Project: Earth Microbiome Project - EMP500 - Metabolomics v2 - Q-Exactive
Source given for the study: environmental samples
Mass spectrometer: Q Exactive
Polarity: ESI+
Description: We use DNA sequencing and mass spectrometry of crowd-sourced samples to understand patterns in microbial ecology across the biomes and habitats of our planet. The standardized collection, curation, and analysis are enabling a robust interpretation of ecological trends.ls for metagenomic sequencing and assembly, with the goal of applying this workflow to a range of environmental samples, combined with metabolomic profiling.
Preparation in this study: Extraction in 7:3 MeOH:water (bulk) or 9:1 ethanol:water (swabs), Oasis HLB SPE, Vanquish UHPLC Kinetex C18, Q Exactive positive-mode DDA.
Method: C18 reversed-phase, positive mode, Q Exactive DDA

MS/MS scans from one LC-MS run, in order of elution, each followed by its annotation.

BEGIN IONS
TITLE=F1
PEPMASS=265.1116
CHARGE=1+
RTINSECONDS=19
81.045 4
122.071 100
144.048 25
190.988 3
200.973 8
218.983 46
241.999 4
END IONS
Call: Ion formula C12H17N4OS+; adduct and structure open. Class: Diazines. Confidence 1.00.
Peaks:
122.071 = C6H8N3+ (loss of C6H9NOS)
144.048 = C6H10NOS+ (loss of C6H7N3)

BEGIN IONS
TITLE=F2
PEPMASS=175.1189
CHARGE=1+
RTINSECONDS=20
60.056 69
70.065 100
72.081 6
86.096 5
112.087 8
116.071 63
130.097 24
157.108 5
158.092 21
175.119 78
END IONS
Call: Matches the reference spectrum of Arginine. Formula C6H14N4O2, ion [M+H]+, structure NC(N)=NCCCC(N)C(=O)O. Compound class: Organic acids and derivatives / Carboxylic acids and derivatives.
Peaks:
70.065 = C4H8N+ (loss of C2H7N3O2)
72.081 = C4H10N+ (loss of C2H5N3O2)
112.087 = C5H10N3+ (loss of CH5NO2)
116.071 = C5H10NO2+ (loss of CH5N3)
130.097 = C5H12N3O+ (loss of CH3NO)
157.108 = C6H13N4O+ (loss of H2O)
158.092 = C6H12N3O2+ (loss of NH3)
175.119 = C6H15N4O2+ precursor

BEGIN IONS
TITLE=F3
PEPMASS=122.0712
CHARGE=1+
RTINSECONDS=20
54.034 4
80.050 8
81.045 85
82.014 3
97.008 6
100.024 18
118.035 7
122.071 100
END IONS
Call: Ion formula C6H8N3+; adduct and structure open. May be an in-source fragment. Confidence 1.00.
Peaks:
54.034 = C3H4N+ (loss of C3H4N2)
80.050 = C5H6N+ (loss of CH2N2)
81.045 = C4H5N2+ (loss of C2H3N)
122.071 = C6H8N3+ precursor

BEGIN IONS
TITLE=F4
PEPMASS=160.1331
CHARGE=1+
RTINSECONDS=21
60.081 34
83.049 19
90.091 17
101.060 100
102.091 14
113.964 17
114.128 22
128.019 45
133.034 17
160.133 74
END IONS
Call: Ion formula C8H18NO2+; adduct and structure open. Confidence 0.99.
Peaks:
60.081 = C3H10N+ (loss of C5H8O2)
83.049 = C5H7O+ (loss of C3H11NO)
90.091 = C4H12NO+ (loss of C4H6O)
101.060 = C5H9O2+ (loss of C3H9N)
102.091 = C5H12NO+ (loss of C3H6O)
114.128 = C7H16N+ (loss of CH2O2)
160.133 = C8H18NO2+ precursor

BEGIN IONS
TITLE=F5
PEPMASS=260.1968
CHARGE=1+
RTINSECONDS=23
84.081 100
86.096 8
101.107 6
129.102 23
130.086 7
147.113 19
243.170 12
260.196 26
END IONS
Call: [M+H]+, C12H25N3O3, CC(C)CC(NC(=O)C(N)CCCCN)C(=O)O, H-Lys-Leu-OH [level 2] The isomer Lysyl-Isoleucine (CCC(C)C(NC(=O)C(N)CCCCN)C(=O)O) fits about as well. Belongs to Organic acids and derivatives > Carboxylic acids and derivatives.
Peaks:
84.081 = C5H10N+ (loss of C7H16N2O3)
86.096 = C5H12N+ (loss of C7H14N2O3)
101.107 = C5H13N2+ (loss of C7H13NO3)
129.102 = C6H13N2O+ (loss of C6H13NO2)
130.086 = C6H12NO2+ (loss of C6H14N2O)
243.170 = C12H23N2O3+ (loss of NH3)
260.196 = C12H26N3O3+ precursor

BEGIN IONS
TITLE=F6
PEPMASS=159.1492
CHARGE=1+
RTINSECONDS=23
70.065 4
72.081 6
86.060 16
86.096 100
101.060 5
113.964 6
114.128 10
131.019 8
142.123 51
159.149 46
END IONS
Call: Tentative: C3:0 Cadaverine (C8H18N2O, [M+H]+), CCC(=O)NCCCCCN, or a close isomer.
Peaks:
86.060 = C4H8NO+ (loss of C4H11N)
86.096 = C5H12N+ (loss of C3H7NO)
142.123 = C8H16NO+ (loss of NH3)
159.149 = C8H19N2O+ precursor

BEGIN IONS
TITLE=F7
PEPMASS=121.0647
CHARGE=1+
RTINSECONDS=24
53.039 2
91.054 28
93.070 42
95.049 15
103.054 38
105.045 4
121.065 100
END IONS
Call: Ion formula C8H9O+; adduct and structure open. Confidence 1.00.
Peaks:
91.054 = C7H7+ (loss of CH2O)
93.070 = C7H9+ (loss of CO)
95.049 = C6H7O+ (loss of C2H2)
103.054 = C8H7+ (loss of H2O)
121.065 = C8H9O+ precursor

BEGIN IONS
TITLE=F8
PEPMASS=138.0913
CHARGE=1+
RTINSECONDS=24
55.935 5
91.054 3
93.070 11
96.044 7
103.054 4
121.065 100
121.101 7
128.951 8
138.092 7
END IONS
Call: Ion formula C8H12NO+; adduct and structure open. Class: Benzene and substituted derivatives. Confidence 1.00.
Peaks:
93.070 = C7H9+ (loss of CH3NO)
96.044 = C5H6NO+ (loss of C3H6)
121.065 = C8H9O+ (loss of NH3)
138.092 = C8H12NO+ precursor

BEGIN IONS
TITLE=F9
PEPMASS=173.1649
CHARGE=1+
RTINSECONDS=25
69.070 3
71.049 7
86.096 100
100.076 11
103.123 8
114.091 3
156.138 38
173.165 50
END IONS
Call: Likely formula C9H20N2O ([M+H]+, ion C9H21N2O+). Class: Carboximidic acids and derivatives. Confidence 0.99.
Peaks:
71.049 = C4H7O+ (loss of C5H14N2)
86.096 = C5H12N+ (loss of C4H9NO)
100.076 = C5H10NO+ (loss of C4H11N)
103.123 = C5H15N2+ (loss of C4H6O)
156.138 = C9H18NO+ (loss of NH3)
173.165 = C9H21N2O+ precursor
Ranked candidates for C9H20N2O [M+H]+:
0.11 N-(5-aminopentyl)butanamide, CCCC(=O)NCCCCCN (in silico)
0.05 N-(5-aminopentyl)-2-methylpropanamide, CC(C)C(=O)NCCCCCN
0.84 none of these

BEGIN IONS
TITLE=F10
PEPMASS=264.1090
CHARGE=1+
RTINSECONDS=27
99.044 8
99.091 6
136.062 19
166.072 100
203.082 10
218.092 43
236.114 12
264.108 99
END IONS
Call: Likely formula C11H13N5O3 ([M+H]+, ion C11H14N5O3+). Confidence 0.83.
Peaks:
99.044 = C5H7O2+ (loss of C6H7N5O)
99.091 = C5H11N2+ (loss of C6H3N3O3)
136.062 = C5H6N5+ (loss of C6H8O3)
166.072 = C6H8N5O+ (loss of C5H6O2)
236.114 = C10H14N5O2+ (loss of CO)
264.108 = C11H14N5O3+ precursor

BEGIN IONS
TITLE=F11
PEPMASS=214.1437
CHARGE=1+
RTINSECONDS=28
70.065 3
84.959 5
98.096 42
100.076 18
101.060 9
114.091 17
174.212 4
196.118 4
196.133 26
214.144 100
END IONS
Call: Ion formula C11H20NO3+; adduct and structure open. Confidence 0.96.
Peaks:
70.065 = C4H8N+ (loss of C7H12O3)
98.096 = C6H12N+ (loss of C5H8O3)
100.076 = C5H10NO+ (loss of C6H10O2)
101.060 = C5H9O2+ (loss of C6H11NO)
114.091 = C6H12NO+ (loss of C5H8O2)
196.133 = C11H18NO2+ (loss of H2O)
214.144 = C11H20NO3+ precursor

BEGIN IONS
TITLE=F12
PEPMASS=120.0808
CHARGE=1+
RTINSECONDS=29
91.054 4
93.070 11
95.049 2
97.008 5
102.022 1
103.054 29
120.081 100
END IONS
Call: Ion formula C8H10N+; adduct and structure open. Confidence 1.00.
Peaks:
91.054 = C7H7+ (loss of CH3N)
93.070 = C7H9+ (loss of HCN)
103.054 = C8H7+ (loss of NH3)
120.081 = C8H10N+ precursor

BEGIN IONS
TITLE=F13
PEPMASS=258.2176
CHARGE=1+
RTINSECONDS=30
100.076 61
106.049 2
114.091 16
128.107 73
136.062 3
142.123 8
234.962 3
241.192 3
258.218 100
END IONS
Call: Likely formula C13H27N3O2 ([M+H]+, ion C13H28N3O2+). Confidence 0.86.
Peaks:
100.076 = C5H10NO+ (loss of C8H18N2O)
114.091 = C6H12NO+ (loss of C7H16N2O)
128.107 = C7H14NO+ (loss of C6H14N2O)
142.123 = C8H16NO+ (loss of C5H12N2O)
241.192 = C13H25N2O2+ (loss of NH3)
258.218 = C13H28N3O2+ precursor
Ranked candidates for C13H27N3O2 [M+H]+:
0.12 CCCC(=O)NCCCCNCCCNC(C)=O (in silico)
0.07 CCCC(=O)NCCCNCCCCNC(C)=O (in silico)
0.81 none of these

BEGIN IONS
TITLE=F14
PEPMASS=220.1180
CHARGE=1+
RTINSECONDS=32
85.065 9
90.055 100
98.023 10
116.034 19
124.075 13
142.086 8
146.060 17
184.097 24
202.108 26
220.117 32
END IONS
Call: Putatively pantothenic acid (C9H17NO5, [M+H]+): CC(C)(CO)C(O)C(=O)NCCC(=O)O. (Organooxygen compounds).
Peaks:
85.065 = C5H9O+ (loss of C4H9NO4)
90.055 = C3H8NO2+ (loss of C6H10O3)
98.023 = C4H4NO2+ (loss of C5H14O3)
116.034 = C4H6NO3+ (loss of C5H12O2)
124.075 = C7H10NO+ (loss of C2H8O4)
142.086 = C7H12NO2+ (loss of C2H6O3)
184.097 = C9H14NO3+ (loss of 2 H2O)
202.108 = C9H16NO4+ (loss of H2O)
220.117 = C9H18NO5+ precursor

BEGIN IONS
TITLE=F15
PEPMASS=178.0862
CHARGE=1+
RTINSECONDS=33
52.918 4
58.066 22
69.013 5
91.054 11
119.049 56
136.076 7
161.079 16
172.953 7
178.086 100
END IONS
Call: Ion formula C10H12NO2+; adduct and structure open. Confidence 0.99.
Peaks:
58.066 = C3H8N+ (loss of C7H4O2)
91.054 = C7H7+ (loss of C3H5NO2)
119.049 = C8H7O+ (loss of C2H5NO)
136.076 = C8H10NO+ (loss of C2H2O)
178.086 = C10H12NO2+ precursor
Ranked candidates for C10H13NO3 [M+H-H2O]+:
0.28 N-Acetyldopamine, CC(=O)NCCc1ccc(O)c(O)c1
0.72 none of these

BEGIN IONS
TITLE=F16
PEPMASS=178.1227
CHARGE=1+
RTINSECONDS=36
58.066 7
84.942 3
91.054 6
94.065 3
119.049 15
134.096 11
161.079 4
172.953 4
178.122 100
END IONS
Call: Ion formula C11H16NO+; adduct and structure open. Confidence 1.00.
Peaks:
58.066 = C3H8N+ (loss of C8H8O)
91.054 = C7H7+ (loss of C4H9NO)
94.065 = C6H8N+ (loss of C5H8O)
119.049 = C8H7O+ (loss of C3H9N)
134.096 = C9H12N+ (loss of C2H4O)
178.122 = C11H16NO+ precursor
Ranked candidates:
0.36 Phenmetrazine, CC1NCCOC1c1ccccc1 as [M+H]+
0.03 [(E)-2-(4-hydroxyphenyl)ethenyl]-trimethylazanium, C[N+](C)(C)C=Cc1ccc(O)cc1 as [M]+
0.61 none of these

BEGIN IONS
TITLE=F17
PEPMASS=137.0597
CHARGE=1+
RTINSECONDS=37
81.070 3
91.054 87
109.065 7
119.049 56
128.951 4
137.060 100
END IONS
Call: Likely formula C8H8O2 ([M+H]+, ion C8H9O2+). Confidence 0.99.
Peaks:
91.054 = C7H7+ (loss of CH2O2)
109.065 = C7H9O+ (loss of CO)
119.049 = C8H7O+ (loss of H2O)
137.060 = C8H9O2+ precursor
Ranked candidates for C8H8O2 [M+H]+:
0.42 Phenylacetic acid, O=C(O)Cc1ccccc1
0.05 2'-Hydroxyacetophenone, CC(=O)c1ccccc1O
0.04 3,4-Dihydroxystyrene, C=Cc1ccc(O)c(O)c1
0.49 none of these

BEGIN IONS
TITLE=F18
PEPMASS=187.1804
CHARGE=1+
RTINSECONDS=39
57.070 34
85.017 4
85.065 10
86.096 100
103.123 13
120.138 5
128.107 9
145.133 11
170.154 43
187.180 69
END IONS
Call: Likely formula C10H22N2O ([M+H]+, ion C10H23N2O+). Confidence 0.97.
Peaks:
57.070 = C4H9+ (loss of C6H14N2O)
85.065 = C5H9O+ (loss of C5H14N2)
86.096 = C5H12N+ (loss of C5H11NO)
103.123 = C5H15N2+ (loss of C5H8O)
128.107 = C7H14NO+ (loss of C3H9N)
145.133 = C7H17N2O+ (loss of C3H6)
170.154 = C10H20NO+ (loss of NH3)
187.180 = C10H23N2O+ precursor
Ranked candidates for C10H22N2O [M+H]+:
0.06 C5:0 Cadaverine, CCCCC(=O)NCCCCCN (in silico)
0.05 N-(5-aminopentyl)-3-methylbutanamide, CC(C)CC(=O)NCCCCCN (in silico)
0.89 none of these

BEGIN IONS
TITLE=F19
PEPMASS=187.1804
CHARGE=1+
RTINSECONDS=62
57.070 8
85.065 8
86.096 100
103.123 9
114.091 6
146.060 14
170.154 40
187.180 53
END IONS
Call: Likely formula C10H22N2O ([M+H]+, ion C10H23N2O+). Class: Carboximidic acids and derivatives. Confidence 0.99.
Peaks:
57.070 = C4H9+ (loss of C6H14N2O)
85.065 = C5H9O+ (loss of C5H14N2)
86.096 = C5H12N+ (loss of C5H11NO)
103.123 = C5H15N2+ (loss of C5H8O)
114.091 = C6H12NO+ (loss of C4H11N)
170.154 = C10H20NO+ (loss of NH3)
187.180 = C10H23N2O+ precursor
Ranked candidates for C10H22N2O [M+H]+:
0.08 C5:0 Cadaverine, CCCCC(=O)NCCCCCN (in silico)
0.04 N-(5-aminopentyl)-3-methylbutanamide, CC(C)CC(=O)NCCCCCN (in silico)
0.88 none of these

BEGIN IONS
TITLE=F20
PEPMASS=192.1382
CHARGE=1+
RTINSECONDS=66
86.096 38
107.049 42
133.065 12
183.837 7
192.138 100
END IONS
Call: Likely formula C12H17NO ([M+H]+, ion C12H18NO+). Confidence 0.91.
Peaks:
86.096 = C5H12N+ (loss of C7H6O)
107.049 = C7H7O+ (loss of C5H11N)
133.065 = C9H9O+ (loss of C3H9N)
192.138 = C12H18NO+ precursor
Ranked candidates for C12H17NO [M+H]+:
0.21 4-(piperidin-1-ylmethyl)phenol, Oc1ccc(CN2CCCCC2)cc1
0.10 3-(piperidin-1-ylmethyl)phenol, Oc1cccc(CN2CCCCC2)c1
0.03 4-[(pent-4-enylamino)methyl]phenol, C=CCCCNCc1ccc(O)cc1
0.66 none of these

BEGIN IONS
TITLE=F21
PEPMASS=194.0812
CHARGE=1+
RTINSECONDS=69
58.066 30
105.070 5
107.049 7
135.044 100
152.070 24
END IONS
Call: Ion formula C10H12NO3+; adduct and structure open. Confidence 0.99.
Peaks:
58.066 = C3H8N+ (loss of C7H4O3)
105.070 = C8H9+ (loss of C2H3NO3)
107.049 = C7H7O+ (loss of C3H5NO2)
135.044 = C8H7O2+ (loss of C2H5NO)
152.070 = C8H10NO2+ (loss of C2H2O)
Ranked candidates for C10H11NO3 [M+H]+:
0.22 Phenylacetylglycine, O=C(O)CNC(=O)Cc1ccccc1
0.78 none of these

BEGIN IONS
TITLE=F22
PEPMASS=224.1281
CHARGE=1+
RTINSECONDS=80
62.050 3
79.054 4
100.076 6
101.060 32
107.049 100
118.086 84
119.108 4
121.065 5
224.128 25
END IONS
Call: Ion formula C12H18NO3+; adduct and structure open. Confidence 0.96.
Peaks:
79.054 = C6H7+ (loss of C6H11NO3)
100.076 = C5H10NO+ (loss of C7H8O2)
101.060 = C5H9O2+ (loss of C7H9NO)
107.049 = C7H7O+ (loss of C5H11NO2)
118.086 = C5H12NO2+ (loss of C7H6O)
121.065 = C8H9O+ (loss of C4H9NO2)
224.128 = C12H18NO3+ precursor

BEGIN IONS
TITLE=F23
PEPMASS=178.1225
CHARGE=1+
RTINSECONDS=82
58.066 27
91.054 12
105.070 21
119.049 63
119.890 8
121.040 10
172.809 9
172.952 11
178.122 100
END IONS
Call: Ion formula C11H16NO+; adduct and structure open. Confidence 1.00.
Peaks:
58.066 = C3H8N+ (loss of C8H8O)
91.054 = C7H7+ (loss of C4H9NO)
105.070 = C8H9+ (loss of C3H7NO)
119.049 = C8H7O+ (loss of C3H9N)
178.122 = C11H16NO+ precursor
Ranked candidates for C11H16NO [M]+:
0.34 (3-formylphenyl)methyl-trimethylazanium, C[N+](C)(C)Cc1cccc(C=O)c1
0.27 (2-formylphenyl)methyl-trimethylazanium, C[N+](C)(C)Cc1ccccc1C=O
0.16 trimethyl(phenacyl)azanium, C[N+](C)(C)CC(=O)c1ccccc1
0.04 (4-formylphenyl)methyl-trimethylazanium, C[N+](C)(C)Cc1ccc(C=O)cc1
0.19 none of these

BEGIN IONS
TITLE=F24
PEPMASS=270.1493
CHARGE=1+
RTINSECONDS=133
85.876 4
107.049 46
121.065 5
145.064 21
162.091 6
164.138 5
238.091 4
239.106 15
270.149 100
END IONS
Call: Likely formula C17H19NO2 ([M+H]+, ion C17H20NO2+). Class: Isoquinolines and derivatives. Confidence 0.98.
Peaks:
107.049 = C7H7O+ (loss of C10H13NO)
121.065 = C8H9O+ (loss of C9H11NO)
145.064 = C10H9O+ (loss of C7H11NO)
162.091 = C10H12NO+ (loss of C7H8O)
239.106 = C16H15O2+ (loss of CH5N)
270.149 = C17H20NO2+ precursor

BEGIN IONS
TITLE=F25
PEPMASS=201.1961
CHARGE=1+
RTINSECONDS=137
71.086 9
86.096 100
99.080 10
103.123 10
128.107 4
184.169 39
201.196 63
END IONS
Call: [M+H]+ of C11H24N2O; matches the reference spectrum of CCCCCC(=O)NCCCCCN.
Peaks:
71.086 = C5H11+ (loss of C6H14N2O)
86.096 = C5H12N+ (loss of C6H13NO)
99.080 = C6H11O+ (loss of C5H14N2)
103.123 = C5H15N2+ (loss of C6H10O)
128.107 = C7H14NO+ (loss of C4H11N)
184.169 = C11H22NO+ (loss of NH3)
201.196 = C11H25N2O+ precursor

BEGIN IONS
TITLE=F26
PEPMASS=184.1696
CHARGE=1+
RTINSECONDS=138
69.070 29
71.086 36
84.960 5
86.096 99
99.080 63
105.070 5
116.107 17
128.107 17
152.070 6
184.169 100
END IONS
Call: Ion formula C11H22NO+; adduct and structure open. Confidence 0.99.
Peaks:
69.070 = C5H9+ (loss of C6H13NO)
71.086 = C5H11+ (loss of C6H11NO)
86.096 = C5H12N+ (loss of C6H10O)
99.080 = C6H11O+ (loss of C5H11N)
116.107 = C6H14NO+ (loss of C5H8)
128.107 = C7H14NO+ (loss of C4H8)
184.169 = C11H22NO+ precursor

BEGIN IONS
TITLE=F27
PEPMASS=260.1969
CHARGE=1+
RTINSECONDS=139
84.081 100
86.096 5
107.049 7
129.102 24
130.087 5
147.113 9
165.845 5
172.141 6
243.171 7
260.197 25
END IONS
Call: H-Lys-Leu-OH, C12H25N3O3, [M+H]+, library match (level 2). SMILES CC(C)CC(NC(=O)C(N)CCCCN)C(=O)O No standard was run, so an isomer is possible. (Organic acids and derivatives / Carboxylic acids and derivatives).
Peaks:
84.081 = C5H10N+ (loss of C7H16N2O3)
86.096 = C5H12N+ (loss of C7H14N2O3)
129.102 = C6H13N2O+ (loss of C6H13NO2)
130.087 = C6H12NO2+ (loss of C6H14N2O)
243.171 = C12H23N2O3+ (loss of NH3)
260.197 = C12H26N3O3+ precursor

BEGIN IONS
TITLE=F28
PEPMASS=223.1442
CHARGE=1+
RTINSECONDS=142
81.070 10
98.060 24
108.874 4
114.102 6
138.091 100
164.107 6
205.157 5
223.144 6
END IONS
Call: Ion formula C12H19N2O2+; adduct and structure open. Confidence 0.99.
Peaks:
81.070 = C6H9+ (loss of C6H10N2O2)
98.060 = C5H8NO+ (loss of C7H11NO)
138.091 = C8H12NO+ (loss of C4H7NO)
164.107 = C10H14NO+ (loss of C2H5NO)
223.144 = C12H19N2O2+ precursor

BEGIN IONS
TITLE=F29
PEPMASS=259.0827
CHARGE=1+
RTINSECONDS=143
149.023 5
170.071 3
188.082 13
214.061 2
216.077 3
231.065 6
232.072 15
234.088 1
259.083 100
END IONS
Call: Likely formula C12H10N4O3 ([M+H]+, ion C12H11N4O3+). Class: Pteridines and derivatives. Confidence 0.96.
Peaks:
149.023 = C8H5O3+ (loss of C4H6N4)
170.071 = C10H8N3+ (loss of C2H3NO3)
188.082 = C10H10N3O+ (loss of C2HNO2)
214.061 = C11H8N3O2+ (loss of CH3NO)
216.077 = C11H10N3O2+ (loss of HNCO)
232.072 = C11H10N3O3+ (loss of HCN)
259.083 = C12H11N4O3+ precursor
Ranked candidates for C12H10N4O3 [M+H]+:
0.09 8-methoxy-7-methyl-1H-benzo[g]pteridine-2,4-dione, COc1cc2nc3[nH]c(=O)[nH]c(=O)c3nc2cc1C
0.07 11-hydroxylumichrome, Cc1cc2nc3[nH]c(=O)[nH]c(=O)c3nc2cc1CO
0.84 none of these

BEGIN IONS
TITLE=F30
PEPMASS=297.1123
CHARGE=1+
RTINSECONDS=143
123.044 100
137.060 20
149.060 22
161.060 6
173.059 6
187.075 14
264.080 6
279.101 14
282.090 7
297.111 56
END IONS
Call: Ion formula C18H17O4+; adduct and structure open. Confidence 1.00.
Peaks:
123.044 = C7H7O2+ (loss of C11H10O2)
137.060 = C8H9O2+ (loss of C10H8O2)
149.060 = C9H9O2+ (loss of C9H8O2)
161.060 = C10H9O2+ (loss of C8H8O2)
173.059 = C11H9O2+ (loss of C7H8O2)
187.075 = C12H11O2+ (loss of C6H6O2)
279.101 = C18H15O3+ (loss of H2O)
297.111 = C18H17O4+ precursor
